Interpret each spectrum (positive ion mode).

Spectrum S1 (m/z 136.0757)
91.054:100.0% = C7H7+ (loss of CH3NO),
136.076:69.0% = C8H10NO+ precursor,
119.049:50.1% = C8H7O+ (loss of NH3),
55.935:40.9%,
72.937:29.2%,
90.948:22.6%,
107.951:17.9%,
117.960:14.1%,
56.965:13.3%,
125.961:8.2%,
76.933:6.3%,
105.935:5.7%,
92.058:5.0%,
118.921:4.0%,
71.930:3.5%
Ion formula C8H10NO+; adduct and structure open. Eluted at 114 s.

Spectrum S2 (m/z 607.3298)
72.081:100.0% = C4H10N+,
270.145:53.7% = C12H20N3O4+,
171.076:33.7% = C7H11N2O3+,
288.155:24.4% = C12H22N3O5+,
86.096:22.4% = C5H12N+,
189.087:19.3% = C7H13N2O4+,
215.139:17.5% = C10H19N2O3+,
207.098:11.9% = C7H15N2O5+,
185.165:9.6% = C10H21N2O+,
143.082:9.0% = C6H11N2O2+,
401.239:8.9%,
187.144:8.6% = C9H19N2O2+,
161.091:7.9%,
74.060:7.6% = C3H8NO+,
302.170:6.5% = C13H24N3O5+,
116.071:6.3% = C5H10NO2+,
225.124:6.1% = C11H17N2O3+,
314.208:5.1% = C15H28N3O4+
Likely formula C25H46N6O11 ([M+H]+, ion C25H47N6O11+). Eluted at 116 s.

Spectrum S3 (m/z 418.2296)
129.102:100.0% = C6H13N2O+,
84.081:37.9% = C5H10N+,
218.150:36.1% = C9H20N3O3+,
418.230:20.1% = C17H32N5O7+ precursor,
173.092:16.5% = C7H13N2O3+,
102.055:11.4% = C4H8NO2+,
201.124:9.8% = C9H17N2O3+,
240.134:8.1% = C11H18N3O3+,
155.082:7.0% = C7H11N2O2+,
201.087:4.3% = C8H13N2O4+,
347.193:3.4%,
147.113:3.3%
Likely formula C17H31N5O7 ([M+H]+, ion C17H32N5O7+). Eluted at 116 s.

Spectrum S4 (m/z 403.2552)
86.097:100.0% = C5H12N+,
72.081:50.1% = C4H10N+,
203.139:34.6% = C9H19N2O3+,
187.144:20.1% = C9H19N2O2+,
173.128:19.6% = C8H17N2O2+,
183.113:14.9% = C9H15N2O2+,
70.065:13.8% = C4H8N+,
84.081:12.7% = C5H10N+,
201.123:12.6% = C9H17N2O3+,
128.107:11.9% = C7H14NO+,
296.197:10.2% = C15H26N3O3+,
215.139:9.5% = C10H19N2O3+,
74.060:9.0% = C3H8NO+,
110.071:8.4% = C5H8N3+,
129.102:8.0% = C6H13N2O+,
120.080:6.8% = C8H10N+,
84.045:4.5% = C4H6NO+,
87.100:3.9%
Likely formula C18H34N4O6 ([M+H]+, ion C18H35N4O6+). Likely class: Polypeptides. Eluted at 130 s.

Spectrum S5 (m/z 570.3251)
215.139:100.0% = C10H19N2O3+,
70.065:56.4% = C4H8N+,
257.124:25.2%,
229.130:17.9% = C9H17N4O3+,
72.081:17.5% = C4H10N+,
356.193:16.1% = C15H26N5O5+,
186.087:15.4% = C7H12N3O3+,
328.198:15.4%,
183.113:13.2% = C9H15N2O2+,
155.082:7.8% = C7H11N2O2+,
311.172:6.9% = C14H23N4O4+,
157.098:6.4% = C7H13N2O2+,
216.143:6.3%,
254.150:5.6% = C12H20N3O3+,
129.102:5.4% = C6H13N2O+,
240.135:5.1% = C11H18N3O3+,
129.066:5.1% = C5H9N2O2+,
285.156:4.4% = C12H21N4O4+
Likely formula C25H43N7O8 ([M+H]+, ion C25H44N7O8+). Likely class: Polypeptides. Eluted at 132 s.
Structure candidates for C25H43N7O8 [M+H]+, most likely first: 7% CC(N)C(=O)NCC(=O)NCC(=O)NC(C)C(=O)NC(C(=O)N1CCCC1C(=O)NC(C(=O)O)C(C)C)C(C)C (in silico); 3% CC(NC(=O)CN)C(=O)NCC(=O)NC(C)C(=O)NC(C(=O)N1CCCC1C(=O)NC(C(=O)O)C(C)C)C(C)C (in silico); 90% not listed

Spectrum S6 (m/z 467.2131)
72.081:100.0% = C4H10N+,
120.081:49.4% = C8H10N+,
263.102:37.0% = C13H15N2O4+,
70.065:27.4% = C4H8N+,
205.118:21.3% = C8H17N2O4+,
84.081:16.2% = C5H10N+,
217.097:15.3% = C12H13N2O2+,
235.107:14.7% = C12H15N2O3+,
129.103:11.3% = C6H13N2O+,
86.097:10.4% = C5H12N+,
110.071:9.8% = C5H8N3+,
187.108:9.8% = C8H15N2O3+,
84.045:3.5%,
136.076:3.2%
Likely formula C21H30N4O8 ([M+H]+, ion C21H31N4O8+). Likely class: Polypeptides. Eluted at 132 s.
Structure candidates for C21H30N4O8 [M+H]+, most likely first: 15% CC(C)C(NC(=O)C(CC(=O)O)NC(=O)C(N)Cc1ccccc1)C(=O)NC(CO)C(=O)O (in silico); 5% CC(C)C(NC(=O)C(Cc1ccccc1)NC(=O)C(N)CC(=O)O)C(=O)NC(CO)C(=O)O (in silico); 80% not listed

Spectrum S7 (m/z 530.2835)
229.155:100.0% = C11H21N2O3+,
70.065:82.6% = C4H8N+,
231.098:17.3% = C9H15N2O5+,
129.102:15.0% = C6H13N2O+,
203.103:14.8% = C8H15N2O4+,
300.191:13.9% = C14H26N3O4+,
84.081:12.7% = C5H10N+,
86.096:10.6% = C5H12N+,
110.071:8.1% = C5H8N3+,
169.097:7.1% = C8H13N2O2+,
84.045:6.5% = C4H6NO+,
72.081:6.2% = C4H10N+,
102.055:5.7% = C4H8NO2+,
230.158:5.6%,
141.102:5.2% = C7H13N2O+,
302.134:3.3%
Likely formula C23H39N5O9 ([M+H]+, ion C23H40N5O9+). Eluted at 139 s.

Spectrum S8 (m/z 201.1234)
72.081:100.0% = C4H10N+,
86.096:38.9% = C5H12N+,
128.107:36.6% = C7H14NO+ (loss of C2H3NO2),
173.129:25.2% = C8H17N2O2+ (loss of CO),
74.060:16.0% = C3H8NO+,
102.055:10.3% = C4H8NO2+ (loss of C5H9NO),
156.102:9.1% = C8H14NO2+ (loss of CH3NO),
138.091:6.7% = C8H12NO+ (loss of CH5NO2),
60.045:6.6% = C2H6NO+,
87.055:6.3% = C3H7N2O+
Ion formula C9H17N2O3+; adduct and structure open. Eluted at 139 s.
Structure candidates for C9H16N2O3 [M+H]+, most likely first: 18% 3-[(1R)-1-hydroxyethyl]-6-propan-2-ylpiperazine-2,5-dione, CC(C)C1NC(=O)C(C(C)O)NC1=O; 82% not listed

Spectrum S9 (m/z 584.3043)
156.077:100.0% = C6H10N3O2+,
110.071:49.2% = C5H8N3+,
86.097:48.0% = C5H12N+,
269.160:14.2%,
70.065:12.9% = C4H8N+,
316.149:8.5%,
298.139:7.8% = C13H20N3O5+,
84.081:7.2% = C5H10N+,
584.302:7.1% = C25H42N7O9+ precursor,
129.102:5.2% = C6H13N2O+,
251.150:5.1% = C12H19N4O2+,
183.113:4.8% = C9H15N2O2+,
201.124:4.8% = C9H17N2O3+,
173.092:4.1% = C7H13N2O3+,
72.081:3.6%,
178.134:3.5%,
84.045:3.4%
Ion formula C25H42N7O9+; adduct and structure open. Eluted at 141 s.

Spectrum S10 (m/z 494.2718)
110.071:100.0% = C5H8N3+,
227.114:65.0% = C9H15N4O3+,
169.097:50.4% = C8H13N2O2+,
70.065:30.2% = C4H8N+,
141.102:29.2% = C7H13N2O+,
494.272:19.4% = C22H36N7O6+ precursor,
209.103:19.2% = C9H13N4O2+,
237.135:9.4% = C11H17N4O2+,
405.224:7.9% = C19H29N6O4+ (loss of C3H7NO2),
72.081:7.7% = C4H10N+,
156.077:7.5% = C6H10N3O2+,
326.182:7.4% = C14H24N5O4+,
209.139:6.2%,
336.167:5.9% = C15H22N5O4+,
166.061:5.8% = C7H8N3O2+,
138.066:5.3% = C6H8N3O+,
377.229:5.3% = C18H29N6O3+,
268.165:5.2% = C13H22N3O3+
Likely formula C22H35N7O6 ([M+H]+, ion C22H36N7O6+). Eluted at 143 s.

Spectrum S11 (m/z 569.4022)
244.165:100.0% = C11H22N3O3+,
185.165:54.7% = C10H21N2O+,
86.097:52.6% = C5H12N+,
213.160:45.3% = C11H21N2O2+,
70.065:43.9% = C4H8N+,
129.102:33.7% = C6H13N2O+,
147.113:29.6% = C6H15N2O2+,
84.081:27.2% = C5H10N+,
569.402:22.5% = C28H53N6O6+ precursor,
72.081:22.0% = C4H10N+,
226.155:20.8% = C11H20N3O2+,
130.086:10.9% = C6H12NO2+,
357.250:8.1% = C17H33N4O4+,
101.107:7.2% = C5H13N2+,
245.168:5.0%,
186.168:3.6%,
209.128:3.6%,
110.071:3.4%
Likely formula C28H52N6O6 ([M+H]+, ion C28H53N6O6+). Eluted at 146 s.

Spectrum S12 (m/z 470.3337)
244.165:100.0% = C11H22N3O3+,
70.065:54.4% = C4H8N+,
86.097:51.7% = C5H12N+,
129.102:35.8% = C6H13N2O+,
470.334:32.9% = C23H44N5O5+ precursor,
84.081:29.2% = C5H10N+,
147.113:28.3% = C6H15N2O2+,
226.155:18.0% = C11H20N3O2+,
199.180:14.0% = C11H23N2O+,
130.086:8.4% = C6H12NO2+,
245.169:7.8%,
101.107:7.6% = C5H13N2+,
72.081:5.3% = C4H10N+,
183.149:5.3% = C10H19N2O+,
227.176:4.5% = C12H23N2O2+,
120.081:3.8%,
209.129:3.8%,
110.071:3.6%
Ion formula C23H44N5O5+; adduct and structure open. Eluted at 146 s.

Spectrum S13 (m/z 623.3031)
70.065:100.0% = C4H8N+,
120.081:86.5% = C8H10N+,
318.166:56.7% = C13H24N3O6+,
199.107:35.7% = C9H15N2O3+,
171.113:29.7% = C8H15N2O2+,
84.081:18.0% = C5H10N+,
282.145:14.1% = C13H20N3O4+,
221.113:13.8% = C8H17N2O5+,
129.102:11.1% = C6H13N2O+,
185.092:10.9% = C8H13N2O3+,
300.155:9.6% = C13H22N3O5+,
203.102:9.2% = C8H15N2O4+,
84.044:7.6% = C4H6NO+,
72.081:7.5% = C4H10N+,
86.097:7.5% = C5H12N+,
74.060:6.7% = C3H8NO+,
102.055:5.9% = C4H8NO2+,
181.097:5.2% = C9H13N2O2+
Ion formula C28H43N6O10+; adduct and structure open. Eluted at 147 s.

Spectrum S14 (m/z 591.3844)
70.065:100.0% = C4H8N+,
84.081:47.8% = C5H10N+,
129.102:34.3% = C6H13N2O+,
591.384:31.5% = C28H52N6NaO6+ precursor,
86.097:29.8% = C5H12N+,
463.291:27.3% = C24H39N4O5+,
120.081:25.8% = C8H10N+,
84.044:22.3% = C4H6NO+,
60.045:20.3% = C2H6NO+,
72.081:11.1% = C4H10N+,
102.055:10.4% = C4H8NO2+,
366.237:10.3% = C17H33N3NaO4+,
136.076:7.9% = C8H10NO+,
110.071:5.8% = C5H8N3+,
578.625:5.3%,
440.933:5.0%,
342.346:4.9%,
362.780:4.9%
Likely formula C28H52N6O6 ([M+Na]+, ion C28H52N6NaO6+). This ion alone may not settle the call. Eluted at 147 s.

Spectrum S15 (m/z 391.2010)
127.087:100.0% = C6H11N2O+,
175.090:53.5% = C7H15N2OS+,
70.065:49.7% = C4H8N+,
86.097:39.1% = C5H12N+,
189.123:33.8% = C8H17N2O3+,
143.118:30.7% = C7H15N2O+,
104.053:26.1% = C4H10NS+,
110.072:22.3% = C5H8N3+,
84.081:22.2% = C5H10N+,
129.102:17.5% = C6H13N2O+,
120.081:16.3% = C8H10N+,
203.085:15.5% = C8H15N2O2S+,
56.050:15.2% = C3H6N+,
72.081:15.2% = C4H10N+,
132.102:10.7% = C6H14NO2+,
260.106:5.6% = C10H18N3O3S+,
136.076:4.4% = C8H10NO+,
84.045:4.2% = C4H6NO+
Likely formula C16H30N4O5S ([M+H]+, ion C16H31N4O5S+). Eluted at 153 s.

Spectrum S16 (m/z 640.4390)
171.113:100.0% = C8H15N2O2+,
86.097:95.8% = C5H12N+,
244.165:74.9% = C11H22N3O3+,
284.197:54.3% = C14H26N3O3+,
143.118:44.6% = C7H15N2O+,
70.065:29.0% = C4H8N+,
129.102:23.5% = C6H13N2O+,
147.113:20.5% = C6H15N2O2+,
226.155:17.4% = C11H20N3O2+,
84.081:16.4% = C5H10N+,
239.175:15.2% = C13H23N2O2+,
640.439:10.9% = C31H58N7O7+ precursor,
72.081:8.6% = C4H10N+,
130.086:8.0% = C6H12NO2+,
199.180:5.4% = C11H23N2O+,
245.168:5.1%,
357.250:4.9% = C17H33N4O4+,
101.107:4.9% = C5H13N2+
Likely formula C31H57N7O7 ([M+H]+, ion C31H58N7O7+). Eluted at 154 s.

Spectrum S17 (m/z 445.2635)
86.097:100.0% = C5H12N+,
72.081:34.1% = C4H10N+,
243.134:30.9% = C11H19N2O4+,
70.065:21.7% = C4H8N+,
215.139:19.9% = C10H19N2O3+,
203.139:16.5% = C9H19N2O3+,
84.081:12.6% = C5H10N+,
129.102:11.5% = C6H13N2O+,
102.055:9.1% = C4H8NO2+,
227.175:7.7% = C12H23N2O2+,
84.045:7.2% = C4H6NO+,
199.181:6.6% = C11H23N2O+,
219.134:5.8% = C9H19N2O4+,
157.134:5.0% = C8H17N2O+,
120.081:4.7% = C8H10N+,
197.128:4.5% = C10H17N2O2+,
110.071:4.4% = C5H8N3+
Likely formula C20H36N4O7 ([M+H]+, ion C20H37N4O7+). Eluted at 159 s.
Structure candidates for C20H36N4O7 [M+H]+, most likely first: 10% CCC(C)C(NC(=O)C(C)NC(=O)C(CCC(=O)O)NC(=O)C(N)CC(C)C)C(=O)O (in silico); 90% not listed

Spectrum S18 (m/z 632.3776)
70.065:100.0% = C4H8N+,
84.081:58.1% = C5H10N+,
129.102:50.2% = C6H13N2O+,
217.134:43.9% = C13H17N2O+,
147.076:38.0% = C5H11N2O3+,
86.096:37.9% = C5H12N+,
391.198:23.2% = C19H27N4O5+,
72.081:21.6% = C4H10N+,
294.145:19.9% = C14H20N3O4+,
245.128:18.1% = C14H17N2O2+,
136.075:14.5% = C8H10NO+,
120.081:13.8% = C8H10N+,
84.044:13.6% = C4H6NO+,
130.050:11.0% = C5H8NO3+,
110.071:10.5% = C5H8N3+,
101.071:3.5%,
60.045:3.4%,
173.093:3.1%
Likely formula C31H49N7O7 ([M+H]+, ion C31H50N7O7+). Eluted at 168 s.

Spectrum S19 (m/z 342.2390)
70.065:100.0% = C4H8N+,
229.155:67.1% = C11H21N2O3+,
86.097:41.8% = C5H12N+,
183.149:24.6% = C10H19N2O+,
211.144:13.7% = C11H19N2O2+,
342.239:10.2% = C17H32N3O4+ precursor,
72.081:5.3% = C4H10N+,
84.081:5.2% = C5H10N+,
110.071:4.6%,
230.159:4.2%,
120.081:3.8%,
229.175:3.5%,
183.114:3.1%
[M+H]+, C17H31N3O4, CCC(C)C(N)C(=O)N1CCCC1C(=O)NC(C(=O)O)C(C)CC, diprotin A [level 2] Regioisomers cannot be ruled out by MS2. Eluted at 170 s.

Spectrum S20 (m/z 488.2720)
86.097:100.0% = C5H12N+,
70.065:57.6% = C4H8N+,
201.123:56.8% = C9H17N2O3+,
101.071:46.0% = C4H9N2O+,
84.081:42.9% = C5H10N+,
72.081:39.7% = C4H10N+,
242.150:39.1% = C11H20N3O3+,
120.081:34.6% = C8H10N+,
84.045:34.5% = C4H6NO+,
129.102:31.1% = C6H13N2O+,
243.134:25.5% = C11H19N2O4+,
110.071:25.0% = C5H8N3+,
260.160:13.1% = C11H22N3O4+,
229.119:13.0% = C10H17N2O4+,
197.129:12.8% = C10H17N2O2+,
357.177:5.7% = C15H25N4O6+,
136.075:5.3% = C8H10NO+,
56.050:5.1% = C3H6N+
Likely formula C21H37N5O8 ([M+H]+, ion C21H38N5O8+). Eluted at 173 s.

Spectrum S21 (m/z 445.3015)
86.097:100.0% = C5H12N+,
233.150:81.9% = C10H21N2O4+,
185.165:78.9% = C10H21N2O+,
74.060:48.6% = C3H8NO+,
72.081:47.1% = C4H10N+,
213.160:34.1% = C11H21N2O2+,
70.066:21.2% = C4H8N+,
132.102:20.1% = C6H14NO2+,
314.207:17.6% = C15H28N3O4+,
215.139:15.1% = C10H19N2O3+,
187.144:13.5% = C9H19N2O2+,
84.081:10.8% = C5H10N+,
129.102:8.9% = C6H13N2O+,
201.124:8.5% = C9H17N2O3+,
120.081:8.4% = C8H10N+,
84.045:6.4% = C4H6NO+,
427.292:5.7% = C21H39N4O5+ (loss of H2O),
243.135:5.1% = C11H19N2O4+
Likely formula C21H40N4O6 ([M+H]+, ion C21H41N4O6+). Eluted at 180 s.

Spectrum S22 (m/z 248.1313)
159.084:100.0% = C8H15OS+ (loss of C3H7NO2),
122.027:60.3% = C3H8NO2S+,
127.112:42.6% = C8H15O+,
70.065:8.1% = C4H8N+,
67.055:7.2% = C5H7+,
109.101:7.0% = C8H13+,
84.960:5.3%,
120.081:4.7% = C8H10N+,
204.925:3.5%,
114.907:3.5%,
160.087:3.5%,
128.116:3.3%,
124.087:3.2%
Likely formula C11H21NO3S ([M+H]+, ion C11H22NO3S+). Eluted at 182 s.
Structure candidates for C11H21NO3S [M+H]+, most likely first: 10% CCCCCC(=O)CCSCC(N)C(=O)O (in silico); 90% not listed

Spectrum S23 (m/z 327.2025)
72.081:100.0% = C4H10N+,
86.096:42.3% = C5H12N+,
214.119:13.1% = C9H16N3O3+,
169.097:5.0% = C8H13N2O2+,
186.124:3.7%,
70.065:3.4%
Ion formula C15H27N4O4+; adduct and structure open. Eluted at 183 s.

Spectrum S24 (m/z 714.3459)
120.081:100.0% = C8H10N+,
136.076:86.4% = C8H10NO+,
187.144:85.8% = C9H19N2O2+,
215.139:31.8% = C10H19N2O3+,
177.102:27.4% = C10H13N2O+,
86.097:24.9% = C5H12N+,
205.097:24.0% = C11H13N2O2+,
70.065:17.9% = C4H8N+,
221.092:13.9% = C11H13N2O3+,
74.060:12.2% = C3H8NO+,
84.081:11.9% = C5H10N+,
280.129:11.8% = C13H18N3O4+,
129.102:11.3% = C6H13N2O+,
101.071:9.1% = C4H9N2O+,
72.081:7.8% = C4H10N+,
110.072:6.7% = C5H8N3+,
84.044:6.7% = C4H6NO+,
133.060:6.6% = C4H9N2O3+
Likely formula C34H47N7O10 ([M+H]+, ion C34H48N7O10+). Eluted at 186 s.
Structure candidates for C34H47N7O10 [M+H]+, most likely first: 17% CC(C)CC(NC(=O)C(N)C(C)O)C(=O)NC(Cc1ccc(O)cc1)C(=O)NCC(=O)NC(Cc1ccccc1)C(=O)NC(CC(N)=O)C(=O)O (in silico); 83% not listed

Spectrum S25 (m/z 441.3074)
86.097:100.0% = C5H12N+,
213.160:59.0% = C11H21N2O2+,
70.065:39.2% = C4H8N+,
185.165:37.8% = C10H21N2O+,
72.081:30.5% = C4H10N+,
116.071:25.4% = C5H10NO2+,
110.071:24.9% = C5H8N3+,
229.155:21.2% = C11H21N2O3+,
84.081:20.3% = C5H10N+,
120.081:13.1% = C8H10N+,
129.102:11.4% = C6H13N2O+,
136.076:5.0% = C8H10NO+,
84.045:4.8% = C4H6NO+,
69.070:3.8%,
115.087:3.6%,
326.241:3.4%,
281.222:3.2%,
74.060:3.1%
Likely formula C22H40N4O5 ([M+H]+, ion C22H41N4O5+). Eluted at 189 s.

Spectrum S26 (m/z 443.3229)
86.097:100.0% = C5H12N+,
72.081:74.8% = C4H10N+,
227.176:66.9% = C12H23N2O2+,
199.181:64.3% = C11H23N2O+,
217.155:47.6% = C10H21N2O3+,
185.165:9.0% = C10H21N2O+,
326.244:8.4% = C17H32N3O3+,
213.160:5.3% = C11H21N2O2+,
228.179:5.0%,
200.184:4.9%,
70.065:4.3% = C4H8N+,
118.086:4.0% = C5H12NO2+,
218.159:3.2%,
171.149:3.1%
Likely formula C22H42N4O5 ([M+H]+, ion C22H43N4O5+). Eluted at 193 s.
Structure candidates for C22H42N4O5 [M+H]+, most likely first: 20% CCC(C)C(N)C(=O)NC(C(=O)NC(C(=O)NC(C(=O)O)C(C)C)C(C)C)C(C)CC; 7% CCC(C)C(NC(=O)C(N)CC(C)C)C(=O)NC(C(=O)NC(C(=O)O)C(C)C)C(C)C (in silico); 4% CCC(C)C(N)C(=O)NC(CC(C)C)C(=O)NC(C(=O)NC(C(=O)O)C(C)C)C(C)C (in silico); 69% not listed

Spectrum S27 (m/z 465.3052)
465.305:100.0% = C22H42N4NaO5+ precursor,
366.237:71.4% = C17H33N3NaO4+ (loss of C5H9NO),
86.097:63.5% = C5H12N+,
70.065:49.1% = C4H8N+,
72.081:47.0% = C4H10N+,
267.168:29.4% = C12H24N2NaO3+,
84.081:27.4% = C5H10N+,
129.102:25.5% = C6H13N2O+,
120.081:14.7% = C8H10N+,
359.220:14.0% = C20H32NaO4+,
169.097:11.6% = C8H13N2O2+,
110.071:11.2% = C5H8N3+,
320.231:10.6% = C16H31N3NaO2+,
169.134:9.2% = C9H17N2O+,
187.108:8.7% = C8H15N2O3+,
84.045:7.9% = C4H6NO+,
366.279:3.3%,
140.068:3.3% = C5H11NNaO2+
Likely formula C22H42N4O5 ([M+Na]+, ion C22H42N4NaO5+). This ion alone may not settle the call. Eluted at 194 s.

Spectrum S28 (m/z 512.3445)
86.097:100.0% = C5H12N+,
171.113:72.0% = C8H15N2O2+,
284.197:68.1% = C14H26N3O3+,
143.118:43.6% = C7H15N2O+,
70.066:28.4% = C4H8N+,
116.071:26.3% = C5H10NO2+,
72.081:25.8% = C4H10N+,
101.071:16.8% = C4H9N2O+,
102.055:15.0% = C4H8NO2+,
239.175:13.2% = C13H23N2O2+,
84.081:12.6% = C5H10N+,
129.102:11.0% = C6H13N2O+,
120.081:10.7% = C8H10N+,
229.155:10.1% = C11H21N2O3+,
129.066:9.6% = C5H9N2O2+,
84.045:8.2% = C4H6NO+,
199.181:8.1% = C11H23N2O+,
110.072:5.9% = C5H8N3+
Likely formula C25H45N5O6 ([M+H]+, ion C25H46N5O6+). Eluted at 195 s.

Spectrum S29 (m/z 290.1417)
290.142:100.0% = C13H24NO4S+ precursor,
273.116:43.2% = C13H21O4S+ (loss of NH3),
212.111:40.0% = C11H18NOS+ (loss of C2H6O3),
154.123:32.0% = C9H16NO+,
132.011:29.0% = C4H6NO2S+,
135.081:25.8% = C9H11O+,
186.149:25.3% = C10H20NO2+,
93.070:22.8% = C7H9+,
151.058:20.9% = C9H11S+,
244.137:19.2% = C12H22NO2S+ (loss of CH2O2),
258.116:16.9% = C12H20NO3S+ (loss of CH4O),
109.101:16.8% = C8H13+,
169.068:16.6% = C9H13OS+,
97.011:15.0% = C5H5S+,
86.006:13.8% = C3H4NS+,
230.121:13.3% = C11H20NO2S+ (loss of C2H4O2),
76.022:13.0% = C2H6NS+,
107.086:12.1% = C8H11+
Likely formula C13H23NO4S ([M+H]+, ion C13H24NO4S+). Likely class: Carboxylic acids and derivatives. Eluted at 205 s.
Structure candidates for C13H23NO4S [M+H]+, most likely first: 19% COC(=O)CCCCCCCC1NC(C(=O)O)CS1 (in silico); 81% not listed

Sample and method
Organism: Mus musculus
Mass spectrometer: Q Exactive
Preparation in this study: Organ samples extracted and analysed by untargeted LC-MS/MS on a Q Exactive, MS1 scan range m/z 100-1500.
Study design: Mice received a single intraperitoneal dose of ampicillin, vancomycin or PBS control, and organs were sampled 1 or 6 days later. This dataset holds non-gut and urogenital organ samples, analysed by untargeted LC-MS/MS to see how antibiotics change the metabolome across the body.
Sex: female
Material: spleen
Title: ABX 3D Mouse Plates 22-28
